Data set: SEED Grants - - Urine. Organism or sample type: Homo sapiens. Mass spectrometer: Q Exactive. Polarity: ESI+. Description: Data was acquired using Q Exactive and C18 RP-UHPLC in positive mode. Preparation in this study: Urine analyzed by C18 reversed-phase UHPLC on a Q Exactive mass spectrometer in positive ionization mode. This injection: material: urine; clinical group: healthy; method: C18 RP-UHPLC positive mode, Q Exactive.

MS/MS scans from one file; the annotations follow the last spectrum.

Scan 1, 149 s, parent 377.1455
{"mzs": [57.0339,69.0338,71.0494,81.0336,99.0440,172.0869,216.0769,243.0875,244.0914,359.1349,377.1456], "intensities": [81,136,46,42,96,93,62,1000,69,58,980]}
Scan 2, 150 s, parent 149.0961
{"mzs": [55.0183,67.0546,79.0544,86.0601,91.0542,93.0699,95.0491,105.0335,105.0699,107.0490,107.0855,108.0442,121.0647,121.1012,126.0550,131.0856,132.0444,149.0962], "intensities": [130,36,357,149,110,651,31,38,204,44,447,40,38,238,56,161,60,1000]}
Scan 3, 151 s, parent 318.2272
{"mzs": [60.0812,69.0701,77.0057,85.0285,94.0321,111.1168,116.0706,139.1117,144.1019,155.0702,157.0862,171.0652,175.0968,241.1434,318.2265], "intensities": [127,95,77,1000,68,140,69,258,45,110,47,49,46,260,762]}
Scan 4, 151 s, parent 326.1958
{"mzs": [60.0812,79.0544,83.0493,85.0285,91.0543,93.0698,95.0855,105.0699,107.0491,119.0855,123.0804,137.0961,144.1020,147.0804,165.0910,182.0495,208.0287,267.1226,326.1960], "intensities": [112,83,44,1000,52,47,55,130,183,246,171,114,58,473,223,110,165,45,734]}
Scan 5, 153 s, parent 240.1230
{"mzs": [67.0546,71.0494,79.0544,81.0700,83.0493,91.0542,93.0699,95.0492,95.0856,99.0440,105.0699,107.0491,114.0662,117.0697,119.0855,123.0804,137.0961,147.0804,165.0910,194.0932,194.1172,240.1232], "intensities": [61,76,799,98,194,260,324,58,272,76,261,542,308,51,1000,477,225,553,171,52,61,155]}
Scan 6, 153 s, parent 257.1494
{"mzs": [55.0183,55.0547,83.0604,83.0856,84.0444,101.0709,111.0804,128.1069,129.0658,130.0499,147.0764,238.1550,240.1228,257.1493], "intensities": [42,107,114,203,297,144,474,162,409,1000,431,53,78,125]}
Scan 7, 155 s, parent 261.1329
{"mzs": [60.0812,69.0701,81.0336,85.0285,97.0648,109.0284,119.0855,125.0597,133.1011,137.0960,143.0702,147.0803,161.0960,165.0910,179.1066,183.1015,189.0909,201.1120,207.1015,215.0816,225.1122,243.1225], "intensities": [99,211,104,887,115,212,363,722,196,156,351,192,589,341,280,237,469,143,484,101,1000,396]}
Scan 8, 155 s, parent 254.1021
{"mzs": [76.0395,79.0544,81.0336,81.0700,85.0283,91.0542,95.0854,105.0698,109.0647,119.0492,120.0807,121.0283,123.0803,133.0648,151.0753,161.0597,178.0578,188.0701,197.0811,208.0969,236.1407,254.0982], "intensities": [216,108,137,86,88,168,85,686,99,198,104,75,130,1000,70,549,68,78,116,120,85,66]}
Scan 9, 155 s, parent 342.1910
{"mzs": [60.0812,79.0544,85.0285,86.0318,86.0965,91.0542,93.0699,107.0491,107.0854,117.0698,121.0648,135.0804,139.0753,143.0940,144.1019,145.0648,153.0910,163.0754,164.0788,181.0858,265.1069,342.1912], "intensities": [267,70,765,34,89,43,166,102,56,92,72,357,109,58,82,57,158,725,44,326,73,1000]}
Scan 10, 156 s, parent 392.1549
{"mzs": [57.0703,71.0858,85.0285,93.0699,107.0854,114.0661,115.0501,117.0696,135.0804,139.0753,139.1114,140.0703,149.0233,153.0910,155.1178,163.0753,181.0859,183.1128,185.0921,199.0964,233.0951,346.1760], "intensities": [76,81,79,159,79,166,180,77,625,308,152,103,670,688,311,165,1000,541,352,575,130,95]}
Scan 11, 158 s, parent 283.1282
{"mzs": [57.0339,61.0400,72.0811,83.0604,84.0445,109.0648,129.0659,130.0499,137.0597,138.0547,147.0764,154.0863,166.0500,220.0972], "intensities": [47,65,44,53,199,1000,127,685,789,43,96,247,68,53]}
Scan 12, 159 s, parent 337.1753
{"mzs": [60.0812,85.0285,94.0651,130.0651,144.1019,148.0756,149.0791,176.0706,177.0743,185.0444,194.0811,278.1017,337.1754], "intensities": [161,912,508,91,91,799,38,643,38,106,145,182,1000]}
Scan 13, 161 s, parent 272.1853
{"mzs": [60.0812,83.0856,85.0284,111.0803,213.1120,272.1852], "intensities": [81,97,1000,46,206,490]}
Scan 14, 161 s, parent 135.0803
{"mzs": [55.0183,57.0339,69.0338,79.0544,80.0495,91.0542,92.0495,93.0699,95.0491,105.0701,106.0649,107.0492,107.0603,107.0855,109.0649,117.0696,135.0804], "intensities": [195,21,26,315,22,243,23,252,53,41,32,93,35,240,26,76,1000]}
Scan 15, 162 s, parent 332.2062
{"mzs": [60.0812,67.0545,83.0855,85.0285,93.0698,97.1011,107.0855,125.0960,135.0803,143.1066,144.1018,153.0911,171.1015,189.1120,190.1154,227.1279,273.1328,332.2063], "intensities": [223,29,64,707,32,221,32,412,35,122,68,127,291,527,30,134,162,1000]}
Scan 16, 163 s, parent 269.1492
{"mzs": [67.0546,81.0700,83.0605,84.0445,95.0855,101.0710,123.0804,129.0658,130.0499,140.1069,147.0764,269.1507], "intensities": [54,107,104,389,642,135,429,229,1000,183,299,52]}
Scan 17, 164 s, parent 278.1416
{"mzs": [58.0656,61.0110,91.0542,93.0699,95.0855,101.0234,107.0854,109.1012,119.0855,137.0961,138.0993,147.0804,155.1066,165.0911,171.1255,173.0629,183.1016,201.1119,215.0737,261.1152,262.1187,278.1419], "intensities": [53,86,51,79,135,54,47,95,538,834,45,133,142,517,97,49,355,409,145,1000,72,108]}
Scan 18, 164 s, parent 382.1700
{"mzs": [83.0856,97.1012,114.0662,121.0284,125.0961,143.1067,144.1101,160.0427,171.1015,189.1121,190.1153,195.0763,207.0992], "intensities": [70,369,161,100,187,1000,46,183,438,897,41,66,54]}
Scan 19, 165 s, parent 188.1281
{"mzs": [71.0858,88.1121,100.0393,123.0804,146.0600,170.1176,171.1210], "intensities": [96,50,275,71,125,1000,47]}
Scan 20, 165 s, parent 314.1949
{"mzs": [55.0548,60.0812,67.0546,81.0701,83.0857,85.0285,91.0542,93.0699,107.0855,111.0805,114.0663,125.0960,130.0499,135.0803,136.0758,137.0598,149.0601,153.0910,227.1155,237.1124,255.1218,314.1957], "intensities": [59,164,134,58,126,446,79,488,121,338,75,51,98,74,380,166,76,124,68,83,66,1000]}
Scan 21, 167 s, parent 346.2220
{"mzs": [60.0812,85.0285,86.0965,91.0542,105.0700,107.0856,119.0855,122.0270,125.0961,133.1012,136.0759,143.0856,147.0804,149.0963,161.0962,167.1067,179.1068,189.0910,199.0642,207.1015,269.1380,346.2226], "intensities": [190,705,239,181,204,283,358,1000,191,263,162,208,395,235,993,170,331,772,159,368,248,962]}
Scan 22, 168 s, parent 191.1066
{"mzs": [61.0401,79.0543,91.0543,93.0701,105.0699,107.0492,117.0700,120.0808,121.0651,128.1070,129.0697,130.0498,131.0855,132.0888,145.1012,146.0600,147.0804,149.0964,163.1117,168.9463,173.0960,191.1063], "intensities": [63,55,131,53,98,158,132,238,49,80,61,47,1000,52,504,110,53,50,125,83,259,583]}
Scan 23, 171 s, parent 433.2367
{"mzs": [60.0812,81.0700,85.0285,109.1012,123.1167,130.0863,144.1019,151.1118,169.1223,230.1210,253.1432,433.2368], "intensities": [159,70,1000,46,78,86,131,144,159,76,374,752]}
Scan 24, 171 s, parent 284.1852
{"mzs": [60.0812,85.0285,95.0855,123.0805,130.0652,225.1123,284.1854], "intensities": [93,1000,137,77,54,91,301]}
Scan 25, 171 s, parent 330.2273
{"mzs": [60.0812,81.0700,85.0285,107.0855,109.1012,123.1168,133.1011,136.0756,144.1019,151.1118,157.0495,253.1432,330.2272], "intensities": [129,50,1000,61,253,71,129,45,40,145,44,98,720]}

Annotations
1 (377.1455): Riboflavin, C17H20N4O6, [M+H]+, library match (level 2). SMILES Cc1cc2nc3c(=O)[nH]c(=O)nc-3n(CC(O)C(O)C(O)CO)c2cc1C.
Annotated peaks: 57.0339: C3H5O+ | 69.0338: C4H5O+ | 71.0494: C4H7O+ | 81.0336: C5H5O+ | 99.0440: C5H7O2+ | 172.0869: C10H10N3+ | 216.0769: C11H10N3O2+ | 359.1349: C17H19N4O5+ (loss of H2O) | 377.1456: precursor
2 (149.0961): The ion is C10H13O+.
Annotated peaks: 55.0183: C3H3O+ (loss of C7H10) | 67.0546: C5H7+ (loss of C5H6O) | 79.0544: C6H7+ (loss of C4H6O) | 91.0542: C7H7+ (loss of C3H6O) | 93.0699: C7H9+ (loss of C3H4O) | 95.0491: C6H7O+ (loss of C4H6) | 105.0335: C7H5O+ (loss of C3H8) | 105.0699: C8H9+ (loss of C2H4O) | 107.0490: C7H7O+ (loss of C3H6) | 107.0855: C8H11+ (loss of C2H2O) | 121.0647: C8H9O+ (loss of C2H4) | 121.1012: C9H13+ (loss of CO) | 131.0856: C10H11+ (loss of H2O) | 149.0962: precursor
3 (318.2272): CAR 9:0;O, C16H31NO5, [M+H]+; acylcarnitine by its class-specific fragments. Only the carbons, unsaturation and extra oxygens of the chain are known.
Annotated peaks: 60.0812: C3H10N+ | 69.0701: C5H9+ | 85.0285: C4H5O2+ | 111.1168: C8H15+ | 116.0706: C5H10NO2+ | 139.1117: C9H15O+ | 144.1019: C7H14NO2+ | 155.0702: C8H11O3+ | 157.0862: C8H13O3+ | 171.0652: C8H11O4+ | 175.0968: C8H15O4+ | 241.1434: C13H21O4+ (loss of C3H11NO) | 318.2265: precursor
4 (326.1958): Lipid: CAR 10:3;O (C17H27NO5, [M+H]+).
Annotated peaks: 60.0812: C3H10N+ | 79.0544: C6H7+ | 83.0493: C5H7O+ | 85.0285: C4H5O2+ | 91.0543: C7H7+ | 93.0698: C7H9+ | 95.0855: C7H11+ | 105.0699: C8H9+ | 107.0491: C7H7O+ | 119.0855: C9H11+ | 123.0804: C8H11O+ | 137.0961: C9H13O+ | 144.1020: C7H14NO2+ | 147.0804: C10H11O+ | 165.0910: C10H13O2+ | 267.1226: C14H19O5+ (loss of C3H9N) | 326.1960: precursor
5 (240.1230): The ion is C12H18NO4+. Likely class: Carboxylic acids and derivatives.
Annotated peaks: 67.0546: C5H7+ | 71.0494: C4H7O+ | 79.0544: C6H7+ | 81.0700: C6H9+ | 83.0493: C5H7O+ | 91.0542: C7H7+ | 93.0699: C7H9+ | 95.0492: C6H7O+ | 95.0856: C7H11+ | 99.0440: C5H7O2+ | 105.0699: C8H9+ | 107.0491: C7H7O+ | 117.0697: C9H9+ | 119.0855: C9H11+ | 123.0804: C8H11O+ | 137.0961: C9H13O+ | 147.0804: C10H11O+ (loss of C2H7NO3) | 165.0910: C10H13O2+ (loss of C2H5NO2) | 194.1172: C11H16NO2+ (loss of CH2O2) | 240.1232: precursor
6 (257.1494): The ion is C12H21N2O4+. Likely class: Carboxylic acids and derivatives.
Annotated peaks: 55.0183: C3H3O+ | 55.0547: C4H7+ | 83.0604: C4H7N2+ | 83.0856: C6H11+ | 84.0444: C4H6NO+ | 101.0709: C4H9N2O+ | 111.0804: C7H11O+ | 128.1069: C7H14NO+ | 129.0658: C5H9N2O2+ | 130.0499: C5H8NO3+ | 147.0764: C5H11N2O3+ | 240.1228: C12H18NO4+ (loss of NH3) | 257.1493: precursor
7 (261.1329): Likely formula C12H20O6 ([M+H]+, ion C12H21O6+).
Annotated peaks: 69.0701: C5H9+ | 81.0336: C5H5O+ | 85.0285: C4H5O2+ | 97.0648: C6H9O+ | 109.0284: C6H5O2+ | 119.0855: C9H11+ | 125.0597: C7H9O2+ | 133.1011: C10H13+ | 137.0960: C9H13O+ | 143.0702: C7H11O3+ | 147.0803: C10H11O+ | 161.0960: C11H13O+ | 165.0910: C10H13O2+ (loss of C2H8O4) | 179.1066: C11H15O2+ (loss of CH6O4) | 183.1015: C10H15O3+ (loss of C2H6O3) | 189.0909: C12H13O2+ (loss of H8O4) | 201.1120: C10H17O4+ (loss of C2H4O2) | 207.1015: C12H15O3+ (loss of 3 H2O) | 225.1122: C12H17O4+ (loss of 2 H2O) | 243.1225: C12H19O5+ (loss of H2O)
8 (254.1021): Likely formula C12H15NO5 ([M+H]+, ion C12H16NO5+).
Annotated peaks: 76.0395: C2H6NO2+ | 79.0544: C6H7+ | 81.0336: C5H5O+ | 81.0700: C6H9+ | 85.0283: C4H5O2+ | 91.0542: C7H7+ | 95.0854: C7H11+ | 105.0698: C8H9+ | 109.0647: C7H9O+ | 119.0492: C8H7O+ | 120.0807: C8H10N+ | 121.0283: C7H5O2+ | 123.0803: C8H11O+ | 133.0648: C9H9O+ | 151.0753: C9H11O2+ | 161.0597: C10H9O2+ (loss of C2H7NO3) | 188.0701: C11H10NO2+ (loss of CH6O3) | 197.0811: C10H13O4+ (loss of C2H3NO) | 208.0969: C11H14NO3+ (loss of CH2O2)
9 (342.1910): Lipid: CAR 10:3;O2 (C17H27NO6, [M+H]+).
Annotated peaks: 60.0812: C3H10N+ | 79.0544: C6H7+ | 85.0285: C4H5O2+ | 86.0965: C5H12N+ | 91.0542: C7H7+ | 93.0699: C7H9+ | 107.0491: C7H7O+ | 107.0854: C8H11+ | 117.0698: C9H9+ | 121.0648: C8H9O+ | 135.0804: C9H11O+ | 139.0753: C8H11O2+ | 144.1019: C7H14NO2+ | 145.0648: C10H9O+ | 153.0910: C9H13O2+ | 163.0754: C10H11O2+ | 181.0858: C10H13O3+ | 265.1069: C14H17O5+ (loss of C3H11NO) | 342.1912: precursor
10 (392.1549): Likely formula C16H22O10 ([M+NH4]+, ion C16H26NO10+).
Annotated peaks: 57.0703: C4H9+ | 71.0858: C5H11+ | 85.0285: C4H5O2+ | 93.0699: C7H9+ | 107.0854: C8H11+ | 117.0696: C9H9+ | 135.0804: C9H11O+ | 139.0753: C8H11O2+ | 139.1114: C9H15O+ | 149.0233: C8H5O3+ | 153.0910: C9H13O2+ | 163.0753: C10H11O2+ | 181.0859: C10H13O3+ | 199.0964: C10H15O4+
11 (283.1282): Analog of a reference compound (CC=CC=CC(=O)NC(CCC(N)=O)C(=O)O); mass difference +42.0106, +C2H2O. Ion C13H19N2O5+, neutral C13H18N2O5. The link is tentative.
Annotated peaks: 57.0339: C3H5O+ | 83.0604: C4H7N2+ | 84.0445: C4H6NO+ | 109.0648: C7H9O+ | 129.0659: C5H9N2O2+ | 130.0499: C5H8NO3+ | 137.0597: C8H9O2+ | 147.0764: C5H11N2O3+ | 154.0863: C8H12NO2+
12 (337.1753): Likely formula C17H24N2O5 ([M+H]+, ion C17H25N2O5+).
Annotated peaks: 60.0812: C3H10N+ | 85.0285: C4H5O2+ | 94.0651: C6H8N+ | 130.0651: C9H8N+ | 144.1019: C7H14NO2+ | 148.0756: C9H10NO+ | 176.0706: C10H10NO2+ | 185.0444: C8H9O5+ | 194.0811: C10H12NO3+ | 278.1017: C14H16NO5+ (loss of C3H9N) | 337.1754: precursor
Candidates for C17H24N2O5 [M+H]+, with the chance of each: C[N+](C)(C)CC(CC(=O)[O-])OC(=O)CCC(=O)Nc1ccccc1 (in silico) 0.22 | other 0.78
13 (272.1853): Lipid: CAR 7:1 (C14H25NO4, [M+H]+). Double-bond position and branching are not determined.
Annotated peaks: 60.0812: C3H10N+ | 83.0856: C6H11+ | 85.0284: C4H5O2+ | 111.0803: C7H11O+ | 213.1120: C11H17O4+ (loss of C3H9N) | 272.1852: precursor
14 (135.0803): The ion is C9H11O+.
Annotated peaks: 55.0183: C3H3O+ (loss of C6H8) | 57.0339: C3H5O+ (loss of C6H6) | 69.0338: C4H5O+ (loss of C5H6) | 79.0544: C6H7+ (loss of C3H4O) | 91.0542: C7H7+ (loss of C2H4O) | 93.0699: C7H9+ (loss of C2H2O) | 95.0491: C6H7O+ (loss of C3H4) | 105.0701: C8H9+ (loss of CH2O) | 107.0492: C7H7O+ (loss of C2H4) | 107.0855: C8H11+ (loss of CO) | 109.0649: C7H9O+ (loss of C2H2) | 117.0696: C9H9+ (loss of H2O) | 135.0804: precursor
15 (332.2062): Lipid: CAR 9:1;O2 (C16H29NO6, [M+H]+). The places of the oxygens and of any double bond are not determined.
Annotated peaks: 60.0812: C3H10N+ | 67.0545: C5H7+ | 83.0855: C6H11+ | 85.0285: C4H5O2+ | 93.0698: C7H9+ | 97.1011: C7H13+ | 107.0855: C8H11+ | 125.0960: C8H13O+ | 135.0803: C9H11O+ | 143.1066: C8H15O2+ | 144.1018: C7H14NO2+ | 153.0911: C9H13O2+ | 171.1015: C9H15O3+ | 189.1120: C9H17O4+ | 227.1279: C12H19O4+ | 273.1328: C13H21O6+ (loss of C3H9N) | 332.2063: precursor
16 (269.1492): Likely formula C13H20N2O4 ([M+H]+, ion C13H21N2O4+). Likely class: Carboxylic acids and derivatives.
Annotated peaks: 67.0546: C5H7+ | 81.0700: C6H9+ | 83.0605: C4H7N2+ | 84.0445: C4H6NO+ | 95.0855: C7H11+ | 101.0710: C4H9N2O+ | 123.0804: C8H11O+ | 129.0658: C5H9N2O2+ | 130.0499: C5H8NO3+ | 140.1069: C8H14NO+ | 147.0764: C5H11N2O3+ | 269.1507: precursor
17 (278.1416): The ion is C12H24NO4S+.
Annotated peaks: 61.0110: C2H5S+ | 91.0542: C7H7+ | 93.0699: C7H9+ | 95.0855: C7H11+ | 101.0234: C4H5O3+ | 107.0854: C8H11+ | 109.1012: C8H13+ | 119.0855: C9H11+ | 137.0961: C9H13O+ | 147.0804: C10H11O+ | 155.1066: C9H15O2+ | 165.0911: C10H13O2+ | 173.0629: C8H13O2S+ | 183.1016: C10H15O3+ (loss of C2H9NOS) | 201.1119: C10H17O4+ (loss of C2H7NS) | 215.0737: C10H15O3S+ (loss of C2H9NO) | 261.1152: C12H21O4S+ (loss of NH3) | 278.1419: precursor
18 (382.1700): Likely formula C15H24O10 ([M+NH4]+, ion C15H28NO10+).
Annotated peaks: 83.0856: C6H11+ | 97.1012: C7H13+ | 121.0284: C7H5O2+ | 125.0961: C8H13O+ | 143.1067: C8H15O2+ | 171.1015: C9H15O3+ | 189.1121: C9H17O4+
19 (188.1281): Likely formula C9H17NO3 ([M+H]+, ion C9H18NO3+).
Annotated peaks: 71.0858: C5H11+ | 88.1121: C5H14N+ | 100.0393: C4H6NO2+ (loss of C5H12O) | 123.0804: C8H11O+ (loss of CH7NO2) | 170.1176: C9H16NO2+ (loss of H2O)
20 (314.1949): Fragments are those of a acylcarnitine. Mass fits CAR 9:2;O, C16H27NO5, as [M+H]+.
Annotated peaks: 55.0548: C4H7+ | 60.0812: C3H10N+ | 67.0546: C5H7+ | 81.0701: C6H9+ | 83.0857: C6H11+ | 85.0285: C4H5O2+ | 91.0542: C7H7+ | 93.0699: C7H9+ | 107.0855: C8H11+ | 111.0805: C7H11O+ | 125.0960: C8H13O+ | 130.0499: C5H8NO3+ | 135.0803: C9H11O+ | 136.0758: C8H10NO+ | 137.0598: C8H9O2+ | 149.0601: C9H9O2+ | 153.0910: C9H13O2+ | 227.1155: C11H17NO4+• | 237.1124: C13H17O4+ (loss of C3H11NO) | 255.1218: C13H19O5+ (loss of C3H9N) | 314.1957: precursor
21 (346.2220): [M+H]+ of CAR 10:1;O2, C17H31NO6 (rule-based lipid annotation).
Annotated peaks: 60.0812: C3H10N+ | 85.0285: C4H5O2+ | 86.0965: C5H12N+ | 91.0542: C7H7+ | 105.0700: C8H9+ | 107.0856: C8H11+ | 119.0855: C9H11+ | 125.0961: C8H13O+ | 133.1012: C10H13+ | 136.0759: C8H10NO+ | 143.0856: C11H11+ | 147.0804: C10H11O+ | 149.0963: C10H13O+ | 161.0962: C11H13O+ | 167.1067: C10H15O2+ | 179.1068: C11H15O2+ | 189.0910: C12H13O2+ | 269.1380: C14H21O5+ (loss of C3H11NO) | 346.2226: precursor
22 (191.1066): The ion is best explained as C12H15O2+.
Annotated peaks: 79.0543: C6H7+ | 91.0543: C7H7+ | 93.0701: C7H9+ (loss of C5H6O2) | 105.0699: C8H9+ (loss of C4H6O2) | 107.0492: C7H7O+ (loss of C5H8O) | 117.0700: C9H9+ (loss of C3H6O2) | 121.0651: C8H9O+ (loss of C4H6O) | 129.0697: C10H9+ (loss of C2H6O2) | 131.0855: C10H11+ (loss of C2H4O2) | 145.1012: C11H13+ (loss of CH2O2) | 147.0804: C10H11O+ (loss of C2H4O) | 149.0964: C10H13O+ (loss of C2H2O) | 163.1117: C11H15O+ (loss of CO) | 173.0960: C12H13O+ (loss of H2O) | 191.1063: precursor
23 (433.2367): Likely formula C20H36N2O6S ([M+H]+, ion C20H37N2O6S+).
Annotated peaks: 60.0812: C3H10N+ | 81.0700: C6H9+ | 85.0285: C4H5O2+ | 109.1012: C8H13+ | 123.1167: C9H15+ | 130.0863: C6H12NO2+ | 144.1019: C7H14NO2+ | 151.1118: C10H15O+ | 169.1223: C10H17O2+ | 230.1210: C11H20NO2S+ | 253.1432: C14H21O4+ | 433.2368: precursor
Candidates for C20H36N2O6S [M+H]+, with the chance of each: CCCCCC=CC(CC(=O)OC(CC(=O)[O-])C[N+](C)(C)C)SCC(N)C(=O)O (in silico) 0.14 | CCCCCC=CC(CC(=O)OC(CCC(=O)[O-])[N+](C)(C)C)SCC(N)C(=O)O (in silico) 0.03 | other 0.83
24 (284.1852): Lipid: CAR 8:2 (C15H25NO4, [M+H]+). The chain is known only by its carbons and double bonds.
Annotated peaks: 60.0812: C3H10N+ | 85.0285: C4H5O2+ | 95.0855: C7H11+ | 123.0805: C8H11O+ | 130.0652: C9H8N+ | 225.1123: C12H17O4+ (loss of C3H9N) | 284.1854: precursor
25 (330.2273): Level 3: CAR 10:1;O | C17H31NO5 | [M+H]+.
Annotated peaks: 60.0812: C3H10N+ | 81.0700: C6H9+ | 85.0285: C4H5O2+ | 107.0855: C8H11+ | 109.1012: C8H13+ | 123.1168: C9H15+ | 133.1011: C10H13+ | 136.0756: C8H10NO+ | 144.1019: C7H14NO2+ | 151.1118: C10H15O+ | 157.0495: C7H9O4+ | 253.1432: C14H21O4+ (loss of C3H11NO) | 330.2272: precursor
